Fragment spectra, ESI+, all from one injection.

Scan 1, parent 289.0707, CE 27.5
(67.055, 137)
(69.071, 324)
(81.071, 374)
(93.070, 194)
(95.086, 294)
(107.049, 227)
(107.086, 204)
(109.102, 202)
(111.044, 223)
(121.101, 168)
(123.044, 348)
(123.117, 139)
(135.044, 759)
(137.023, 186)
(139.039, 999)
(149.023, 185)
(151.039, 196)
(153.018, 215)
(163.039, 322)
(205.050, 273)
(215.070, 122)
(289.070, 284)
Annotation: Ion C15H13O6+, likely [M+H]+ of C15H12O6; structure open.
Chance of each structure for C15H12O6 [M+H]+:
  Oc1ccc2c(c1)OC1c3c(O)cc(O)cc3OC2C1O (0.08)
  2-(3,5-dihydroxyphenyl)-5,7-dihydroxy-4H-chromen-3-one, O=C1Cc2c(O)cc(O)cc2OC1c1cc(O)cc(O)c1 (0.07)
  2-(3,4-dihydroxyphenyl)-2H-chromene-3,5,7-triol, OC1=Cc2c(O)cc(O)cc2OC1c1ccc(O)c(O)c1 (0.05)
  O=C1Oc2cc(O)cc(O)c2CC1c1ccc(O)c(O)c1 (0.04)
  4-(5,7-dihydroxy-2H-chromen-3-yl)benzene-1,2,3-triol, Oc1cc(O)c2c(c1)OCC(c1ccc(O)c(O)c1O)=C2 (0.03)
  none of these (0.73)
Assigned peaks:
  67.055 C5H7+
  93.070 C7H9+
  107.049 C7H7O+
  111.044 C6H7O2+
  123.044 C7H7O2+
  135.044 C8H7O2+
  137.023 C7H5O3+
  139.039 C7H7O3+
  149.023 C8H5O3+
  151.039 C8H7O3+
  153.018 C7H5O4+
  163.039 C9H7O3+
  205.050 C11H9O4+
  215.070 C13H11O3+
  289.070 C15H13O6+ (precursor)

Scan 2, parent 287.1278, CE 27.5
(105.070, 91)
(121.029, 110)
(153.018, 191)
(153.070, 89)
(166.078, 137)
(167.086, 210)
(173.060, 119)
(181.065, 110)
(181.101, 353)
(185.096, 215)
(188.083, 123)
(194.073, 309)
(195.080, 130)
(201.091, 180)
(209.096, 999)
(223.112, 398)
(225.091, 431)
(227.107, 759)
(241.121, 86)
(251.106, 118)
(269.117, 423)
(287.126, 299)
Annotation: The ion is C17H19O4+.
Assigned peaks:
  105.070 C8H9+
  121.029 C7H5O2+
  153.018 C7H5O4+
  153.070 C12H9+
  166.078 C13H10+•
  167.086 C13H11+
  173.060 C11H9O2+
  181.065 C13H9O+
  181.101 C14H13+
  185.096 C13H13O+
  188.083 C12H12O2+•
  194.073 C14H10O+•
  195.080 C14H11O+
  201.091 C13H13O2+
  209.096 C15H13O+
  223.112 C16H15O+
  225.091 C15H13O2+
  227.107 C15H15O2+
  251.106 C17H15O2+
  269.117 C17H17O3+
  287.126 C17H19O4+ (precursor)

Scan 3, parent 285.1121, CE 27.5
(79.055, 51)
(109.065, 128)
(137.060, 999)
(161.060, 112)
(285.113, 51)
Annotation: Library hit: 3,9-Dimethoxypterocarpan; C17H16O4; [M+H]+; COc1ccc2c(c1)OC1c3ccc(OC)cc3OCC21. The spectrum does not separate it from Homopterocarpin (COc1ccc2c(c1)OCC1Oc3cc(OC)ccc3C21). (Phenylpropanoids and polyketides > Isoflavonoids).
Assigned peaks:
  109.065 C7H9O+
  137.060 C8H9O2+
  161.060 C10H9O2+
  285.113 C17H17O4+ (precursor)

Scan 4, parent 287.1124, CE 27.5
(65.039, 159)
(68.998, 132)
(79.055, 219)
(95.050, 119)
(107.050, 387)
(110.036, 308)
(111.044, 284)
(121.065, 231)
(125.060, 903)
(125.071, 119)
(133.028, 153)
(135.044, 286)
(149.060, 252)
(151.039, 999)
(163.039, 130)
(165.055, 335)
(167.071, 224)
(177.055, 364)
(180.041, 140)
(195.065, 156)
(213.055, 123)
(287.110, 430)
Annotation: Ion C13H19O7+, likely [M+H]+ of C13H18O7; structure open.
Assigned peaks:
  65.039 C5H5+
  68.998 C3HO2+
  79.055 C6H7+
  95.050 C6H7O+
  107.050 C7H7O+
  110.036 C6H6O2+•
  111.044 C6H7O2+
  121.065 C8H9O+
  125.060 C7H9O2+
  133.028 C8H5O2+
  135.044 C8H7O2+
  149.060 C9H9O2+
  151.039 C8H7O3+
  165.055 C9H9O3+
  167.071 C9H11O3+
  177.055 C10H9O3+
  180.041 C9H8O4+•
  195.065 C10H11O4+
  287.110 C13H19O7+ (precursor)

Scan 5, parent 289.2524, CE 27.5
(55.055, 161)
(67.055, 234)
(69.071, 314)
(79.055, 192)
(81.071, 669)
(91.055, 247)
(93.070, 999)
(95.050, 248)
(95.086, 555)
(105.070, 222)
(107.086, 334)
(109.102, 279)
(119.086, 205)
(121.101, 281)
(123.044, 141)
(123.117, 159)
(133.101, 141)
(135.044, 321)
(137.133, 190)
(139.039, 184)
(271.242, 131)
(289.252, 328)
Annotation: The ion is C20H33O+. Class: Prenol lipids.
Assigned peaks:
  55.055 C4H7+
  67.055 C5H7+
  69.071 C5H9+
  79.055 C6H7+
  81.071 C6H9+
  91.055 C7H7+
  93.070 C7H9+
  95.050 C6H7O+
  95.086 C7H11+
  105.070 C8H9+
  107.086 C8H11+
  109.102 C8H13+
  119.086 C9H11+
  121.101 C9H13+
  123.117 C9H15+
  133.101 C10H13+
  137.133 C10H17+
  271.242 C20H31+
  289.252 C20H33O+ (precursor)

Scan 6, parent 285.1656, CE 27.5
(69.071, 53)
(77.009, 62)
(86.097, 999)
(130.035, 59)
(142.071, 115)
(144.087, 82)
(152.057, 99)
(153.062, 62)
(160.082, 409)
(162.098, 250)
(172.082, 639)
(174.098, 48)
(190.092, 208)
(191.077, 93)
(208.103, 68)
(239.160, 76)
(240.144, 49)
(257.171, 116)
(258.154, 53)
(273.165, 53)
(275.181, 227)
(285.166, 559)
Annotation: Unassigned.

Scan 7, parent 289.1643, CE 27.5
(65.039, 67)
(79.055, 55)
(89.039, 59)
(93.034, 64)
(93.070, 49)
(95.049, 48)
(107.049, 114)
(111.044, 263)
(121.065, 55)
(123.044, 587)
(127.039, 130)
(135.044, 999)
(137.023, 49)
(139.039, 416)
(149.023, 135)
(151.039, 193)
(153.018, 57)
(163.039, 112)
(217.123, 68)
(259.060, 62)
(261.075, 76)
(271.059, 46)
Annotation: Ion C14H25O6+, likely [M+H]+ of C14H24O6; structure open.
Assigned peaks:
  65.039 C5H5+
  79.055 C6H7+
  89.039 C7H5+
  93.034 C6H5O+
  93.070 C7H9+
  95.049 C6H7O+
  107.049 C7H7O+
  111.044 C6H7O2+
  121.065 C8H9O+
  123.044 C7H7O2+
  127.039 C6H7O3+
  135.044 C8H7O2+
  137.023 C7H5O3+
  139.039 C7H7O3+
  149.023 C8H5O3+
  151.039 C8H7O3+
  153.018 C7H5O4+
  217.123 C14H17O2+

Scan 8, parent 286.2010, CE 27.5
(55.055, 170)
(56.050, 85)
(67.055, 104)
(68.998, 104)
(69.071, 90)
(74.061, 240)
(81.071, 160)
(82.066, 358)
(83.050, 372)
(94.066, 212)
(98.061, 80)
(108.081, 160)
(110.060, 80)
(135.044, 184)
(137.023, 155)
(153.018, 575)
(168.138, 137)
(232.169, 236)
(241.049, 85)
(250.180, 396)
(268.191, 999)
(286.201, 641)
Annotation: The ion is C15H28NO4+.
Assigned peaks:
  55.055 C4H7+
  56.050 C3H6N+
  67.055 C5H7+
  68.998 C3HO2+
  69.071 C5H9+
  74.061 C3H8NO+
  81.071 C6H9+
  82.066 C5H8N+
  83.050 C5H7O+
  94.066 C6H8N+
  98.061 C5H8NO+
  108.081 C7H10N+
  110.060 C6H8NO+
  135.044 C8H7O2+
  137.023 C7H5O3+
  168.138 C10H18NO+
  232.169 C15H22NO+
  250.180 C15H24NO2+
  268.191 C15H26NO3+
  286.201 C15H28NO4+ (precursor)

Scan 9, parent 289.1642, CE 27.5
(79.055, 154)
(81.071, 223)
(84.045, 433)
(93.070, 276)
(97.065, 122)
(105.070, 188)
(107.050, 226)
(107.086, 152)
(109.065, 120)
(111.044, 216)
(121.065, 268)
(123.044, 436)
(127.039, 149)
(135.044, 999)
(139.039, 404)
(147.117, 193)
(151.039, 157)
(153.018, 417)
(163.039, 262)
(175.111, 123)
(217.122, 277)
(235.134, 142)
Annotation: Ion C14H25O6+, likely [M+H]+ of C14H24O6; structure open.
Assigned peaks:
  79.055 C6H7+
  81.071 C6H9+
  93.070 C7H9+
  97.065 C6H9O+
  105.070 C8H9+
  107.050 C7H7O+
  107.086 C8H11+
  109.065 C7H9O+
  111.044 C6H7O2+
  121.065 C8H9O+
  123.044 C7H7O2+
  127.039 C6H7O3+
  135.044 C8H7O2+
  139.039 C7H7O3+
  147.117 C11H15+
  151.039 C8H7O3+
  153.018 C7H5O4+
  175.111 C12H15O+
  217.122 C14H17O2+
  235.134 C14H19O3+

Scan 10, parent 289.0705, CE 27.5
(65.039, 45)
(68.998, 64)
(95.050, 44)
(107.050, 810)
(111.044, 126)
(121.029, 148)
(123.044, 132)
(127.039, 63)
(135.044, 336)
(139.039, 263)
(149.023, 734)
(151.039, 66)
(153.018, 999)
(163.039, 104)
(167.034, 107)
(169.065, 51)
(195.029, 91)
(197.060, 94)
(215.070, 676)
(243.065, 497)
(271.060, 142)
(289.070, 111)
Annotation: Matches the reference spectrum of Dihydrokaempferol. Formula C15H12O6, ion [M+H]+, structure O=C1c2c(O)cc(O)cc2OC(c2ccc(O)cc2)C1O. Belongs to Phenylpropanoids and polyketides > Flavonoids.
Assigned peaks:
  68.998 C3HO2+
  107.050 C7H7O+
  111.044 C6H7O2+
  121.029 C7H5O2+
  123.044 C7H7O2+
  127.039 C6H7O3+
  135.044 C8H7O2+
  139.039 C7H7O3+
  149.023 C8H5O3+
  153.018 C7H5O4+
  163.039 C9H7O3+
  167.034 C8H7O4+
  169.065 C12H9O+
  195.029 C9H7O5+ from *C1Oc2cc(O)cc(O)c2C(=O)C1O
  197.060 C13H9O2+
  215.070 C13H11O3+
  243.065 C14H11O4+
  271.060 C15H11O5+
  289.070 C15H13O6+ (precursor)

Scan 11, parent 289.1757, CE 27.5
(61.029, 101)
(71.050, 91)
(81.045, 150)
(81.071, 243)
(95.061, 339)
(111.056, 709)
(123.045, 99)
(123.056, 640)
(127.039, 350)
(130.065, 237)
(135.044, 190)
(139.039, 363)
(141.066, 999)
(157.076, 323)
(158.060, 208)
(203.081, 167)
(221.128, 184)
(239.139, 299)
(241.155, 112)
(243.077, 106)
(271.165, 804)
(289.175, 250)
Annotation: Ion C13H25N2O5+, likely [M+H]+ of C13H24N2O5; structure open.
Assigned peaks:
  61.029 C2H5O2+
  71.050 C4H7O+
  81.045 C4H5N2+
  81.071 C6H9+
  95.061 C5H7N2+
  111.056 C5H7N2O+
  123.045 C7H7O2+
  123.056 C6H7N2O+
  127.039 C6H7O3+
  130.065 C9H8N+
  135.044 C8H7O2+
  139.039 C7H7O3+
  141.066 C6H9N2O2+
  157.076 C10H9N2+
  158.060 C10H8NO+
  221.128 C12H17N2O2+
  239.139 C12H19N2O3+
  241.155 C12H21N2O3+
  271.165 C13H23N2O4+
  289.175 C13H25N2O5+ (precursor)

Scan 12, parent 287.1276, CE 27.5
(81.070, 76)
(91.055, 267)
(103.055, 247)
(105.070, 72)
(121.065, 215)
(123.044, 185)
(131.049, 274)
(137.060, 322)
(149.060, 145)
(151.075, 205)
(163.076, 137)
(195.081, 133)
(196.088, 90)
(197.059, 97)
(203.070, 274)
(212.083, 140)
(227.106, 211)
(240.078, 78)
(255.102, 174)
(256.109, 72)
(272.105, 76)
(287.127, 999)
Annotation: Ion C17H19O4+, likely [M+H]+ of C17H18O4; structure open.
Chance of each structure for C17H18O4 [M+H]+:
  Phenol, 5-[(1z)-2-(3,5-dimethoxyphenyl)ethenyl]-2-methoxy-, COc1cc(C=Cc2ccc(OC)c(O)c2)cc(OC)c1 (0.16)
  4-[(E)-2-(3,5-dimethoxyphenyl)ethenyl]-2-methoxyphenol, COc1cc(C=Cc2ccc(O)c(OC)c2)cc(OC)c1 (0.10)
  none of these (0.74)
Assigned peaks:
  81.070 C6H9+
  91.055 C7H7+
  103.055 C8H7+
  105.070 C8H9+
  121.065 C8H9O+
  123.044 C7H7O2+
  131.049 C9H7O+
  137.060 C8H9O2+
  149.060 C9H9O2+
  151.075 C9H11O2+
  163.076 C10H11O2+
  195.081 C14H11O+
  196.088 C14H12O+•
  197.059 C13H9O2+
  203.070 C12H11O3+
  212.083 C14H12O2+•
  227.106 C15H15O2+
  240.078 C15H12O3+•
  255.102 C16H15O3+
  256.109 C16H16O3+•
  272.105 C16H16O4+•
  287.127 C17H19O4+ (precursor)

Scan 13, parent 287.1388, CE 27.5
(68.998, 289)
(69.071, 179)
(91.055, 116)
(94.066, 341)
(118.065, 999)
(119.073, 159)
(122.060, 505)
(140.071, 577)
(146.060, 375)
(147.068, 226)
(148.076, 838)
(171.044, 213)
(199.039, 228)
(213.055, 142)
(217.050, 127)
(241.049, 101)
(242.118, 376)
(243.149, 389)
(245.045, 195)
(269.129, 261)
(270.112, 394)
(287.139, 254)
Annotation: The ion is C16H19N2O3+.
Assigned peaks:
  68.998 C3HO2+
  69.071 C5H9+
  91.055 C7H7+
  94.066 C6H8N+
  118.065 C8H8N+
  119.073 C8H9N+•
  122.060 C7H8NO+
  140.071 C7H10NO2+
  146.060 C9H8NO+
  147.068 C9H9NO+•
  148.076 C9H10NO+
  171.044 C11H7O2+
  199.039 C12H7O3+
  213.055 C13H9O3+
  242.118 C15H16NO2+
  243.149 C15H19N2O+
  269.129 C16H17N2O2+
  270.112 C16H16NO3+
  287.139 C16H19N2O3+ (precursor)

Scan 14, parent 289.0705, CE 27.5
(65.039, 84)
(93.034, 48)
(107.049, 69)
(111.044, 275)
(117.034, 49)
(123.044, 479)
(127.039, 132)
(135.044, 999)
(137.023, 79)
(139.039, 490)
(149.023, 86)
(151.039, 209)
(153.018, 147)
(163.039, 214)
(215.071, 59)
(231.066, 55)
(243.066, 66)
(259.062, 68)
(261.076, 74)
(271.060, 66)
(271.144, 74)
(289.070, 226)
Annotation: Ion C15H13O6+, likely [M+H]+ of C15H12O6; structure open.
Chance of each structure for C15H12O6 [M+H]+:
  2-(3,4-dihydroxyphenyl)-2H-chromene-3,5,7-triol, OC1=Cc2c(O)cc(O)cc2OC1c1ccc(O)c(O)c1 (0.11)
  O=C1Oc2cc(O)cc(O)c2CC1c1ccc(O)cc1O (0.03)
  2-(2,6-dihydroxyphenyl)-5,7-dihydroxy-4H-chromen-3-one, O=C1Cc2c(O)cc(O)cc2OC1c1c(O)cccc1O (0.03)
  none of these (0.83)
Assigned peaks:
  65.039 C5H5+
  93.034 C6H5O+
  107.049 C7H7O+
  111.044 C6H7O2+
  117.034 C8H5O+
  123.044 C7H7O2+
  127.039 C6H7O3+
  135.044 C8H7O2+
  137.023 C7H5O3+
  139.039 C7H7O3+
  149.023 C8H5O3+
  151.039 C8H7O3+
  153.018 C7H5O4+
  163.039 C9H7O3+
  215.071 C13H11O3+
  231.066 C13H11O4+
  243.066 C14H11O4+
  261.076 C14H13O5+
  271.060 C15H11O5+
  289.070 C15H13O6+ (precursor)

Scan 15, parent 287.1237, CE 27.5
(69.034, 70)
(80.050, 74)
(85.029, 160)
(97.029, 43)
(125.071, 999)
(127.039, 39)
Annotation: Ion C12H19N2O6+, likely [M+H]+ of C12H18N2O6; structure open.
Assigned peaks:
  69.034 C4H5O+
  80.050 C5H6N+
  85.029 C4H5O2+
  97.029 C5H5O2+
  125.071 C6H9N2O+

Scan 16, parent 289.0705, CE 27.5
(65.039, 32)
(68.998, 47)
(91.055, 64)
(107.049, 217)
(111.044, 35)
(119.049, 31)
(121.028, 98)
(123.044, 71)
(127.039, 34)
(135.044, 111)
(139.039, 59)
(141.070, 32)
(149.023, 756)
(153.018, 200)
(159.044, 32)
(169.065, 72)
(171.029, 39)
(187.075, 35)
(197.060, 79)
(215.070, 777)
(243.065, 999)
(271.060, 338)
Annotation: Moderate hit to Dihydrokaempferol, Oc1cc(O)cc2c1C(=O)C(O)C(c1ccc(O)cc1)O2; C15H12O6 as [M+H]+. The formula is firmer than the structure. Alternative with the same formula: Maesopsin (O=C1c2c(O)cc(O)cc2OC1(O)Cc1ccc(O)cc1). Class: Phenylpropanoids and polyketides > Flavonoids. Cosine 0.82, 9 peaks.
Assigned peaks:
  107.049 C7H7O+
  121.028 C7H5O2+
  135.044 C8H7O2+
  149.023 C8H5O3+
  153.018 C7H5O4+
  197.060 C13H9O2+
  215.070 C13H11O3+
  243.065 C14H11O4+
  271.060 C15H11O5+

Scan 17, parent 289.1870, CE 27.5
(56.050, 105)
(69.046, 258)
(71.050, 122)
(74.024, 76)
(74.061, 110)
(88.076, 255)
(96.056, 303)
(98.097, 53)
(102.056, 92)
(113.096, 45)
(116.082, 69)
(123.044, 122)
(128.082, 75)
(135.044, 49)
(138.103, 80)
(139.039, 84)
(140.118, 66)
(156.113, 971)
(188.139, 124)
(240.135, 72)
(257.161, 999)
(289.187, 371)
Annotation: Ion C12H25N4O4+, likely [M+H]+ of C12H24N4O4; structure open. Class: Carboxylic acids and derivatives.
Assigned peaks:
  56.050 C3H6N+
  69.046 C3H5N2+
  71.050 C4H7O+
  74.024 C2H4NO2+
  74.061 C3H8NO+
  88.076 C4H10NO+
  96.056 C4H6N3+
  98.097 C6H12N+
  102.056 C4H8NO2+
  113.096 C7H13O+
  116.082 C4H10N3O+
  123.044 C7H7O2+
  128.082 C5H10N3O+
  135.044 C8H7O2+
  138.103 C7H12N3+
  139.039 C7H7O3+
  140.118 C7H14N3+
  156.113 C7H14N3O+
  188.139 C8H18N3O2+
  240.135 C11H18N3O3+
  257.161 C11H21N4O3+
  289.187 C12H25N4O4+ (precursor)

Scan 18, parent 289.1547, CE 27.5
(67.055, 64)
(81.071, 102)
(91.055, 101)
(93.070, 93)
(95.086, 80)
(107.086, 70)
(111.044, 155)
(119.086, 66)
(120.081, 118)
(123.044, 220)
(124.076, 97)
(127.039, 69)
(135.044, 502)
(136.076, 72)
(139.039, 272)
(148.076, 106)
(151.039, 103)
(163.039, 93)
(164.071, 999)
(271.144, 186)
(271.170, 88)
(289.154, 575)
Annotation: The ion is C16H21N2O3+.
Assigned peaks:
  67.055 C5H7+
  81.071 C6H9+
  91.055 C7H7+
  93.070 C7H9+
  95.086 C7H11+
  107.086 C8H11+
  111.044 C6H7O2+
  119.086 C9H11+
  120.081 C8H10N+
  123.044 C7H7O2+
  124.076 C7H10NO+
  127.039 C6H7O3+
  135.044 C8H7O2+
  136.076 C8H10NO+
  139.039 C7H7O3+
  148.076 C9H10NO+
  151.039 C8H7O3+
  163.039 C9H7O3+
  164.071 C9H10NO2+
  271.144 C16H19N2O2+
  289.154 C16H21N2O3+ (precursor)

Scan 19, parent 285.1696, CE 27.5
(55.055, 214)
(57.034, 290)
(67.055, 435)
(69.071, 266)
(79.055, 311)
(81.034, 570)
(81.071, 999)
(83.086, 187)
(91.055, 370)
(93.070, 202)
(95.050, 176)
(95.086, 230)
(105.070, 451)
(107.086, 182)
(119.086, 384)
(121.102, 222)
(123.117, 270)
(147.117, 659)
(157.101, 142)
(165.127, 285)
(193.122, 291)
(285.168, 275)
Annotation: The ion is C15H25O5+.
Assigned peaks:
  55.055 C4H7+
  57.034 C3H5O+
  67.055 C5H7+
  69.071 C5H9+
  79.055 C6H7+
  81.034 C5H5O+
  81.071 C6H9+
  83.086 C6H11+
  91.055 C7H7+
  93.070 C7H9+
  95.050 C6H7O+
  95.086 C7H11+
  105.070 C8H9+
  107.086 C8H11+
  119.086 C9H11+
  121.102 C9H13+
  123.117 C9H15+
  147.117 C11H15+
  157.101 C12H13+
  165.127 C11H17O+
  193.122 C12H17O2+
  285.168 C15H25O5+ (precursor)

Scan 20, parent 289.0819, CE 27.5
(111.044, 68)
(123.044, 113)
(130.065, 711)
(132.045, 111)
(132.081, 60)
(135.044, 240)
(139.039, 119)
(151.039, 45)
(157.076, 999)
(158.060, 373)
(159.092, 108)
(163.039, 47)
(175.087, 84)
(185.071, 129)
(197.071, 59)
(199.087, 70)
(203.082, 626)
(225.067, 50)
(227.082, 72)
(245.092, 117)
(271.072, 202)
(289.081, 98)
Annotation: The ion is C14H13N2O5+.
Assigned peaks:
  111.044 C6H7O2+
  123.044 C7H7O2+
  130.065 C9H8N+
  132.045 C8H6NO+
  132.081 C9H10N+
  135.044 C8H7O2+
  139.039 C7H7O3+
  151.039 C8H7O3+
  157.076 C10H9N2+
  158.060 C10H8NO+
  159.092 C10H11N2+
  163.039 C9H7O3+
  175.087 C10H11N2O+
  185.071 C11H9N2O+
  197.071 C12H9N2O+
  199.087 C12H11N2O+
  203.082 C11H11N2O2+
  227.082 C13H11N2O2+
  245.092 C13H13N2O3+
  271.072 C14H11N2O4+
  289.081 C14H13N2O5+ (precursor)

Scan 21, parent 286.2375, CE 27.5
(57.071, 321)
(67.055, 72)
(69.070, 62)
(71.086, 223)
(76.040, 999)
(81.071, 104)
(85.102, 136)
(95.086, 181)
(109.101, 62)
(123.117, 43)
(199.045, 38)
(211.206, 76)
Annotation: Gly-C14:0, CCCCCCCCCCCCCC(=O)NCC(=O)O or a close isomer (C16H31NO3, [M+H]+). Class: Carboxylic acids and derivatives.
Chance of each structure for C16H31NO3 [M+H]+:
  Gly-C14:0, CCCCCCCCCCCCCC(=O)NCC(=O)O (0.99)
  none of these (0.01)
Assigned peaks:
  57.071 C4H9+
  67.055 C5H7+
  69.070 C5H9+
  71.086 C5H11+
  76.040 C2H6NO2+
  81.071 C6H9+
  85.102 C6H13+
  95.086 C7H11+
  109.101 C8H13+
  123.117 C9H15+
  211.206 C14H27O+

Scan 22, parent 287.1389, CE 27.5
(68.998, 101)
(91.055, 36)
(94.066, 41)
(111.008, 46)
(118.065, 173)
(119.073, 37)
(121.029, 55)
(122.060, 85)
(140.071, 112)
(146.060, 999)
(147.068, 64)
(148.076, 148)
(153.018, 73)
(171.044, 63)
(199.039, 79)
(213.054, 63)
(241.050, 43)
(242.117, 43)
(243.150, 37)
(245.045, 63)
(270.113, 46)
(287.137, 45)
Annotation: The ion is C16H19N2O3+.
Assigned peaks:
  68.998 C3HO2+
  94.066 C6H8N+
  111.008 C5H3O3+
  118.065 C8H8N+
  121.029 C7H5O2+
  122.060 C7H8NO+
  140.071 C7H10NO2+
  146.060 C9H8NO+
  148.076 C9H10NO+
  171.044 C11H7O2+
  199.039 C12H7O3+
  213.054 C13H9O3+
  242.117 C15H16NO2+
  270.113 C16H16NO3+
  287.137 C16H19N2O3+ (precursor)

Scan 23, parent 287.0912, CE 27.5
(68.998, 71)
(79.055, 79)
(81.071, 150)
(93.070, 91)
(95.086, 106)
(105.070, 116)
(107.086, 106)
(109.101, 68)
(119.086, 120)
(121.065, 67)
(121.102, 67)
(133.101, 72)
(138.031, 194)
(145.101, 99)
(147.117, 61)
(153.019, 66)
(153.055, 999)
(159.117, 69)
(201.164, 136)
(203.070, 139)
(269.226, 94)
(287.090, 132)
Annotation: The ion is C16H15O5+.
Chance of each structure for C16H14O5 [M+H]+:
  Kushenin, COc1cc2c(cc1O)OC1c3ccc(O)cc3OCC21 (0.05)
  3,8-Dihydroxy-9-methoxypterocarpan, COc1cc2c(cc1O)C1COc3cc(O)ccc3C1O2 (0.04)
  Melilitocarpan B, COc1ccc2c(c1O)OCC1c3ccc(O)cc3OC21 (0.04)
  Nissolin, COc1c(O)ccc2c1OC1c3ccc(O)cc3OCC21 (0.03)
  none of these (0.84)
Assigned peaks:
  68.998 C3HO2+
  79.055 C6H7+
  81.071 C6H9+
  93.070 C7H9+
  105.070 C8H9+
  107.086 C8H11+
  119.086 C9H11+
  121.065 C8H9O+
  138.031 C7H6O3+•
  153.019 C7H5O4+
  153.055 C8H9O3+
  203.070 C12H11O3+
  287.090 C16H15O5+ (precursor)

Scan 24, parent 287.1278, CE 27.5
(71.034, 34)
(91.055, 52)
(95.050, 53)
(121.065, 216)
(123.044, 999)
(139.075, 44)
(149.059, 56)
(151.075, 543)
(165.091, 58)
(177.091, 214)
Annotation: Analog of Equol (Oc1ccc(C2COc3cc(O)ccc3C2)cc1); mass difference +44.0262, +C2H4O. So [M+H]+ of C17H18O4. Treat the relationship as a lead only. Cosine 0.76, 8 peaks.
Assigned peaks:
  121.065 C8H9O+
  123.044 C7H7O2+
  149.059 C9H9O2+
  151.075 C9H11O2+
  165.091 C10H13O2+
  177.091 C11H13O2+

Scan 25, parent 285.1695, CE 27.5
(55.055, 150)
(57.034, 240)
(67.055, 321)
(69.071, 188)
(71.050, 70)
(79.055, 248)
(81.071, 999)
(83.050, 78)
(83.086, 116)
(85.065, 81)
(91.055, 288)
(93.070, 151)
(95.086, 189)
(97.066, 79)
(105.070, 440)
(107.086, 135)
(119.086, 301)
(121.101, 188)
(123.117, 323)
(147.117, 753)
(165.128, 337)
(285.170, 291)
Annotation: The ion is C15H25O5+.
Assigned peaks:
  55.055 C4H7+
  57.034 C3H5O+
  67.055 C5H7+
  69.071 C5H9+
  71.050 C4H7O+
  79.055 C6H7+
  81.071 C6H9+
  83.050 C5H7O+
  83.086 C6H11+
  85.065 C5H9O+
  91.055 C7H7+
  93.070 C7H9+
  95.086 C7H11+
  97.066 C6H9O+
  105.070 C8H9+
  107.086 C8H11+
  119.086 C9H11+
  121.101 C9H13+
  123.117 C9H15+
  147.117 C11H15+
  165.128 C11H17O+
  285.170 C15H25O5+ (precursor)

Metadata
Source given for the study: Indigofera bungeana
Instrument: Q Exactive
Study: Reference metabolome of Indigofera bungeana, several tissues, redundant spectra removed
